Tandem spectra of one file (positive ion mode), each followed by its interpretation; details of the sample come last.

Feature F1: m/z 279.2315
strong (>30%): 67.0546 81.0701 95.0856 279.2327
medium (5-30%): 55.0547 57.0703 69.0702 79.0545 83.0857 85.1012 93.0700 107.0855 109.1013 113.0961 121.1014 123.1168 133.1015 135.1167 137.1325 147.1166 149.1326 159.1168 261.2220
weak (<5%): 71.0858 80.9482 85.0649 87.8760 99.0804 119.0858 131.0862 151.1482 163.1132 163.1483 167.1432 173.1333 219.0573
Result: Composition C18H31O2+; not identified further. RT = 275 s

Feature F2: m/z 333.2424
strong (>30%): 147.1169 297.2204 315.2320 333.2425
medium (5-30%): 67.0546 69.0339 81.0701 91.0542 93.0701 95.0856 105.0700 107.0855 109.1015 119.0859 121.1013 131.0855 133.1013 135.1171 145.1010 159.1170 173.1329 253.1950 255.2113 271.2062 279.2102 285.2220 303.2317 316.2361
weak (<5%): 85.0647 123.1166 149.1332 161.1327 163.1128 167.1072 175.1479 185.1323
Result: Ion C21H33O3+, likely [M+H]+ of C21H32O3; structure open. RT = 272 s.
Ranked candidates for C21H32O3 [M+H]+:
- 30% Alfaxalone, CC(=O)C1CCC2C3CCC4CC(O)CCC4(C)C3C(=O)CC12C
- 13% CC(=O)C1=CCC2C3CCC4CC(O)C(O)CC4(C)C3CCC12C
- 12% 21-Hydroxypregnenolone, CC12CCC(O)CC1=CCC1C2CCC2(C)C(C(=O)CO)CCC12
- 8% CC(=O)C1CCC2C3CC(O)=C4CC(O)CCC4(C)C3CCC12C
- 37% none of these

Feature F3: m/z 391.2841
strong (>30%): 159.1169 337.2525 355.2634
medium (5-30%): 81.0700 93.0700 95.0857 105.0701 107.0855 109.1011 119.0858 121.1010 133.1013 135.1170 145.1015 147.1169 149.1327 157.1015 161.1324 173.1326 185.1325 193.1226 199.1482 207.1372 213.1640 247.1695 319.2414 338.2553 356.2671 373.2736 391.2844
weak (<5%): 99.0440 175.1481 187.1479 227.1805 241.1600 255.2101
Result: Ion C24H39O4+, likely [M+H]+ of C24H38O4; structure open. Likely class: Steroids and steroid derivatives. RT = 271 s.
Ranked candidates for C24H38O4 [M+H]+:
- 9% CC(CCC(=O)O)C1CCC2C3CC(=O)C4CC(O)CCC4(C)C3CCC12C
- 5% 3beta,7beta-Dihydroxychol-5-en-24-oic Acid, CC(CCC(=O)O)C1CCC2C3C(O)C=C4CC(O)CCC4(C)C3CCC12C
- 86% none of these

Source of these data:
Organism or sample type: Rattus
MS platform: Q Exactive
Preparation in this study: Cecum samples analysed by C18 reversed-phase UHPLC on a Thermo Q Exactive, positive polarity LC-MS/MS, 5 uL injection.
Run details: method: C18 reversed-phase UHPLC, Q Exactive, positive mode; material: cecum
Project: SEED - Rat Cecum
Repository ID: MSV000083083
